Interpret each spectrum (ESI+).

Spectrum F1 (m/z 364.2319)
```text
113.0594;1.00 (C6H9O2+)
197.1168;0.55 (C11H17O3+)
241.1430;0.17
179.1063;0.15 (C11H15O2+)
151.1115;0.10 (C10H15O+)
157.0857;0.07 (C8H13O3+)
219.1224;0.07 (C10H19O5+)
347.2059;0.05 (C17H31O7+)
155.0700;0.04
169.1219;0.03
123.1165;0.03
173.0806;0.03
83.0491;0.02
```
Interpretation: Ion formula probably C17H34NO7+. Retention time: 3.0 min.

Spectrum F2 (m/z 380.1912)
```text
129.0542;1.00 (C6H9O3+)
189.1116;0.66 (C9H17O4+)
101.0595;0.59 (C5H9O2+)
173.0804;0.41 (C8H13O4+)
87.0439;0.32 (C4H7O2+)
155.0699;0.16 (C8H11O3+)
133.0855;0.16 (C6H13O3+)
111.0438;0.15 (C6H7O2+)
89.0595;0.14 (C4H9O2+)
207.1222;0.14 (C9H19O5+)
151.0961;0.14 (C6H15O4+)
277.1273;0.13 (C12H21O7+)
113.0594;0.12 (C6H9O2+)
217.1066;0.11 (C10H17O5+)
235.1171;0.11 (C10H19O6+)
345.1536;0.08 (C16H25O8+)
131.0699;0.07 (C6H11O3+)
171.1012;0.07 (C9H15O3+)
195.1010;0.06 (C11H15O3+)
213.1116;0.04 (C11H17O4+)
363.1640;0.04 (C16H27O9+)
257.1012;0.04
85.0283;0.04
167.1063;0.04
257.1375;0.04
115.0387;0.04
243.1221;0.03
171.0650;0.02
```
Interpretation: Likely formula C16H26O9 ([M+NH4]+, ion C16H30NO9+). Retention time: 2.4 min.

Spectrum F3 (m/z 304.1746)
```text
287.1481;1.00 (C14H23O6+)
133.0857;0.27 (C6H13O3+)
89.0596;0.23 (C4H9O2+)
153.0908;0.16 (C9H13O2+)
199.0962;0.06 (C10H15O4+)
81.0699;0.04
```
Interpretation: Likely formula C14H22O6 ([M+NH4]+, ion C14H26NO6+). Retention time: 3.0 min.

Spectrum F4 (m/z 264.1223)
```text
194.0807;1.00 (C10H12NO3+)
122.0597;0.51 (C7H8NO+)
178.0859;0.45 (C10H12NO2+)
166.0495;0.19 (C8H8NO3+)
150.0546;0.06 (C8H8NO2+)
148.0389;0.05 (C8H6NO2+)
94.0649;0.04
264.1223;0.03 (precursor)
132.0804;0.02
```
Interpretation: Ion formula C14H18NO4+; adduct and structure open. Retention time: 3.2 min.

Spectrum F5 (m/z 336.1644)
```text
129.0544;1.00 (C6H9O3+)
87.0440;0.27 (C4H7O2+)
189.1118;0.23 (C9H17O4+)
199.0961;0.12 (C10H15O4+)
101.0596;0.12 (C5H9O2+)
305.1585;0.09
133.0856;0.09 (C6H13O3+)
89.0596;0.08 (C4H9O2+)
113.0595;0.07 (C6H9O2+)
319.1381;0.07 (C14H23O8+)
217.1068;0.06 (C10H17O5+)
277.1275;0.06 (C12H21O7+)
235.1173;0.05 (C10H19O6+)
207.1224;0.05 (C9H19O5+)
301.1275;0.05 (C14H21O7+)
85.0284;0.05 (C4H5O2+)
151.0963;0.04
213.1117;0.04
127.0752;0.04
171.1013;0.02
131.0699;0.02
```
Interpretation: Likely formula C14H22O8 ([M+NH4]+, ion C14H26NO8+). Retention time: 2.5 min.
Candidates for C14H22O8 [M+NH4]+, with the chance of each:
CC(=O)CC(=O)OCCOCCOCCOC(=O)CC(C)=O: 0.26
other: 0.74

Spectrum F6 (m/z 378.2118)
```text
171.1012;1.00 (C9H15O3+)
127.0751;0.78 (C7H11O2+)
99.0802;0.28 (C6H11O+)
189.1117;0.28 (C9H17O4+)
113.0594;0.22 (C6H9O2+)
129.0543;0.14 (C6H9O3+)
101.0595;0.10 (C5H9O2+)
87.0439;0.07 (C4H7O2+)
207.1223;0.05 (C9H19O5+)
361.1850;0.05 (C17H29O8+)
235.1172;0.05 (C10H19O6+)
97.0647;0.02
```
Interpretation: Likely formula C17H28O8 ([M+NH4]+, ion C17H32NO8+). Retention time: 3.3 min.

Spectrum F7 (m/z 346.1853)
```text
301.1635;1.00 (C15H25O6+)
195.1012;0.41 (C11H15O3+)
329.1586;0.17 (C16H25O7+)
123.0801;0.09 (C8H11O+)
89.0596;0.07 (C4H9O2+)
133.0856;0.06 (C6H13O3+)
95.0853;0.04
151.0752;0.04
257.1377;0.03
239.1273;0.03
213.1117;0.02
```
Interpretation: Ion formula probably C16H28NO7+. Retention time: 2.5 min.

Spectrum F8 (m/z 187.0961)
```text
127.0751;1.00 (C7H11O2+)
109.0646;0.50 (C7H9O+)
141.0907;0.42 (C8H13O2+)
81.0699;0.35 (C6H9+)
99.0803;0.31 (C6H11O+)
155.0700;0.21 (C8H11O3+)
187.0971;0.06 (precursor)
79.0543;0.05 (C6H7+)
97.1010;0.02
```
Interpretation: Ion formula C9H15O4+; adduct and structure open. Retention time: 2.7 min.

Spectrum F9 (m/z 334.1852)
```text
113.0595;1.00 (C6H9O2+)
219.1740;0.61
143.0700;0.27 (C7H11O3+)
116.0703;0.14
99.0439;0.06 (C5H7O2+)
```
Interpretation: Likely formula C15H24O7 ([M+NH4]+, ion C15H28NO7+). Likely class: Carboxylic acids and derivatives. Retention time: 3.3 min.
Candidates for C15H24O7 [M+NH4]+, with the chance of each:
C=CC(=O)OCCOCCOCCOCCOC(=O)C(=C)C: 0.15
other: 0.85

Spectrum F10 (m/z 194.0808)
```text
122.0598;1.00 (C7H8NO+)
166.0496;0.96 (C8H8NO3+)
148.0390;0.39 (C8H6NO2+)
94.0650;0.26 (C6H8N+)
194.0807;0.10 (precursor)
95.0490;0.09 (C6H7O+)
104.0493;0.08 (C7H6N+)
132.0806;0.03
121.0282;0.02
```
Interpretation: Ion formula C10H12NO3+; adduct and structure open. Retention time: 2.9 min.

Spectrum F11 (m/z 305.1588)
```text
199.0962;1.00 (C10H15O4+)
127.0752;0.60 (C7H11O2+)
89.0596;0.30 (C4H9O2+)
113.0595;0.24 (C6H9O2+)
99.0803;0.22 (C6H11O+)
287.1482;0.21 (C14H23O6+)
171.1013;0.19 (C9H15O3+)
109.0647;0.18 (C7H9O+)
133.0857;0.16 (C6H13O3+)
305.1590;0.15 (precursor)
181.0857;0.12
151.0963;0.11 (C6H15O4+)
243.1223;0.09 (C12H19O5+)
99.0439;0.08 (C5H7O2+)
81.0699;0.08 (C6H9+)
155.0701;0.08 (C8H11O3+)
153.0908;0.08 (C9H13O2+)
261.1327;0.06 (C12H21O6+)
173.0807;0.06 (C8H13O4+)
259.1536;0.06 (C13H23O5+)
```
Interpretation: Ion formula probably C14H25O7+. Retention time: 2.4 min.

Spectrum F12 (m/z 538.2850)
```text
113.0595;1.00 (C6H9O2+)
133.0857;0.42 (C6H13O3+)
89.0596;0.24 (C4H9O2+)
303.1429;0.14 (C14H23O7+)
197.0806;0.10 (C10H13O4+)
111.0439;0.04 (C6H7O2+)
87.0440;0.03
169.0857;0.03
125.0595;0.02
415.1952;0.02
347.1696;0.02
```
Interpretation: Likely formula C24H40O12 ([M+NH4]+, ion C24H44NO12+). Retention time: 3.4 min.

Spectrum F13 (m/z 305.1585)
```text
199.0962;1.00 (C10H15O4+)
127.0752;0.28 (C7H11O2+)
89.0597;0.19 (C4H9O2+)
133.0857;0.09 (C6H13O3+)
261.1327;0.08 (C12H21O6+)
305.1587;0.07 (precursor)
99.0803;0.06 (C6H11O+)
171.1130;0.06
287.1480;0.04 (C14H23O6+)
113.0595;0.04
109.0647;0.03
87.0440;0.03
173.0806;0.03
153.0909;0.03
215.1396;0.02
243.1222;0.02
135.1014;0.02
115.0389;0.02
```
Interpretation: Ion formula probably C14H25O7+. Retention time: 2.5 min.

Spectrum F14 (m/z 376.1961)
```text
359.1693;1.00 (C17H27O8+)
113.0594;0.77 (C6H9O2+)
181.0855;0.27 (C10H13O3+)
271.1167;0.19 (C13H19O6+)
225.1117;0.16 (C12H17O4+)
129.0542;0.12 (C6H9O3+)
315.1426;0.08 (C15H23O7+)
153.0906;0.08 (C9H13O2+)
111.0802;0.07 (C7H11O+)
243.1220;0.04 (C12H19O5+)
181.1203;0.03
89.0595;0.03
133.0856;0.02
87.0439;0.02
287.1476;0.02
```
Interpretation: Likely formula C17H26O8 ([M+NH4]+, ion C17H30NO8+). Retention time: 3.1 min.

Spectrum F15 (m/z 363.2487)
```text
185.1644;1.00 (C10H21N2O+)
287.1956;0.90 (C14H27N2O4+)
243.2061;0.79 (C13H27N2O2+)
168.1380;0.49 (C10H18NO+)
269.1852;0.26 (C14H25N2O3+)
142.1587;0.15 (C9H20N+)
261.2166;0.13 (C13H29N2O3+)
226.1798;0.12 (C13H24NO2+)
112.0754;0.10 (C6H10NO+)
345.2380;0.09 (C17H33N2O5+)
98.0962;0.07 (C6H12N+)
102.0547;0.07 (C4H8NO2+)
112.1118;0.07 (C7H14N+)
126.0910;0.05 (C7H12NO+)
126.1274;0.05 (C8H16N+)
83.0854;0.03
151.1114;0.03
140.1430;0.03
211.1436;0.03
229.1540;0.03
123.1165;0.03
183.1490;0.02
159.1854;0.02
```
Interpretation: Likely formula C17H34N2O6 ([M+H]+, ion C17H35N2O6+). Retention time: 3.0 min.
Candidates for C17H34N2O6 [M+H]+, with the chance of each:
O=C(NCCCCCCCCCNC(=O)OCCCO)OCCCO (in silico): 0.15
other: 0.85

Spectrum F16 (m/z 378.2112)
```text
113.0595;1.00 (C6H9O2+)
227.1275;0.63 (C12H19O4+)
255.1223;0.56
173.0806;0.27 (C8H13O4+)
343.1747;0.20 (C17H27O7+)
215.0912;0.15 (C10H15O5+)
137.0959;0.12 (C9H13O+)
183.1013;0.08 (C10H15O3+)
89.0597;0.08 (C4H9O2+)
199.1325;0.07 (C11H19O3+)
133.0856;0.07 (C6H13O3+)
167.0701;0.06 (C9H11O3+)
165.0907;0.06 (C10H13O2+)
109.1010;0.06 (C8H13+)
87.0439;0.06 (C4H7O2+)
209.1169;0.06
211.0964;0.06
81.0699;0.05 (C6H9+)
155.0698;0.04 (C8H11O3+)
129.0542;0.04
181.1223;0.04
99.0439;0.03
197.1165;0.03
109.0646;0.03
121.1009;0.03
273.1335;0.03
101.0594;0.03
315.1792;0.03
```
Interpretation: Likely formula C17H28O8 ([M+NH4]+, ion C17H32NO8+). Retention time: 3.0 min.

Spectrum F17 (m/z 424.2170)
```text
217.1067;1.00 (C10H17O5+)
155.0699;0.58 (C8H11O3+)
389.1799;0.31 (C18H29O9+)
173.0805;0.27 (C8H13O4+)
345.1538;0.13 (C16H25O8+)
111.0438;0.09 (C6H7O2+)
199.0961;0.05 (C10H15O4+)
113.0594;0.03
83.0491;0.03
83.0855;0.02
129.0543;0.02
```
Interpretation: Likely formula C18H30O10 ([M+NH4]+, ion C18H34NO10+). Retention time: 2.8 min.
Candidates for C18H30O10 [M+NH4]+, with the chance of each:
O=C(CCCCC(=O)OCCOC(=O)CCCCC(=O)OCCO)OCCO: 0.47
O=C(O)CCCCC(=O)OCCOCCOCCOC(=O)CCCCC(=O)O: 0.06
other: 0.47

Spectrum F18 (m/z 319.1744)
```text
89.0597;1.00 (C4H9O2+)
213.1110;0.88 (C11H17O4+)
133.0858;0.87 (C6H13O3+)
123.0803;0.71 (C8H11O+)
169.0857;0.55 (C9H13O3+)
84.9597;0.35
151.0962;0.26 (C6H15O4+)
296.0438;0.22
95.0854;0.21 (C7H11+)
151.0755;0.17 (C9H11O2+)
141.0908;0.16 (C8H13O2+)
167.1064;0.15 (C10H15O2+)
113.0595;0.12 (C6H9O2+)
195.1011;0.08
301.1613;0.08
102.9702;0.08
157.0495;0.07 (C7H9O4+)
87.0441;0.06 (C4H7O2+)
107.0701;0.05 (C4H11O3+)
111.0441;0.05 (C6H7O2+)
105.0333;0.05 (C7H5O+)
120.9808;0.05
127.0751;0.04 (C7H11O2+)
240.0181;0.04
278.0331;0.04
185.0795;0.04
268.0470;0.04
109.0641;0.03
```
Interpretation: Ion formula C15H27O7+; adduct and structure open. Retention time: 2.9 min.

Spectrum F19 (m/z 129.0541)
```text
129.0544;1.00 (precursor)
85.0284;0.19 (C4H5O2+)
87.0440;0.15 (C4H7O2+)
101.0597;0.05 (C5H9O2+)
75.0442;0.04 (C3H7O2+)
84.0444;0.04
103.0390;0.01 (C4H7O3+)
86.0065;0.01
83.0854;0.01
84.0807;0.01
```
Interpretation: Ion formula C6H9O3+; adduct and structure open. Retention time: 3.3 min.

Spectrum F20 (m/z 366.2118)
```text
113.0595;1.00 (C6H9O2+)
331.1742;0.90 (C16H27O7+)
133.0857;0.50 (C6H13O3+)
199.0962;0.50 (C10H15O4+)
89.0596;0.46 (C4H9O2+)
317.1588;0.34 (C15H25O7+)
159.0650;0.34 (C7H11O4+)
211.0962;0.34
129.0544;0.32 (C6H9O3+)
243.1224;0.27
127.0751;0.24 (C7H11O2+)
87.0440;0.16 (C4H7O2+)
161.0807;0.16 (C7H13O4+)
157.0857;0.15 (C8H13O3+)
273.1684;0.13 (C14H25O5+)
101.0596;0.13 (C5H9O2+)
331.1378;0.11
131.0701;0.11 (C6H11O3+)
349.1859;0.10 (C16H29O8+)
167.1064;0.09 (C10H15O2+)
171.1013;0.09 (C9H15O3+)
189.1117;0.09 (C9H17O4+)
183.1013;0.08 (C10H15O3+)
215.1278;0.07 (C11H19O4+)
117.0543;0.07 (C5H9O3+)
287.1481;0.06 (C14H23O6+)
111.0803;0.06 (C7H11O+)
215.0915;0.06
```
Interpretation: Likely formula C16H28O8 ([M+NH4]+, ion C16H32NO8+). Retention time: 2.7 min.

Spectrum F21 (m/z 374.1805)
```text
357.1539;1.00 (C17H25O8+)
133.0856;0.47 (C6H13O3+)
89.0596;0.27 (C4H9O2+)
269.1013;0.25 (C13H17O6+)
123.0802;0.15 (C8H11O+)
179.0699;0.11 (C10H11O3+)
251.0908;0.07
313.1272;0.06 (C15H21O7+)
135.0801;0.05 (C9H11O+)
179.1059;0.04
241.1064;0.03
109.0646;0.03
197.0805;0.03
113.0595;0.03
161.0594;0.03
151.0751;0.02
207.0649;0.02
329.1584;0.02
223.0964;0.02
285.1324;0.02
107.0853;0.02
```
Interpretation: Likely formula C17H24O8 ([M+NH4]+, ion C17H28NO8+). Retention time: 3.2 min.

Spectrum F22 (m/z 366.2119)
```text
113.0594;1.00 (C6H9O2+)
331.1743;0.15 (C16H27O7+)
133.0856;0.12 (C6H13O3+)
89.0596;0.10 (C4H9O2+)
317.1587;0.07 (C15H25O7+)
167.1064;0.05 (C10H15O2+)
273.1688;0.04
211.0960;0.03
```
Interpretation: Likely formula C16H28O8 ([M+NH4]+, ion C16H32NO8+). Retention time: 3.1 min.

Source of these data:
Species: Homo sapiens
Instrument: Q Exactive
This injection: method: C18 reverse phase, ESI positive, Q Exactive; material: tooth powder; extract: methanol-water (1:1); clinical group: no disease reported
Data set: phase2 1000 teeth
Keywords: Teeth, Stains
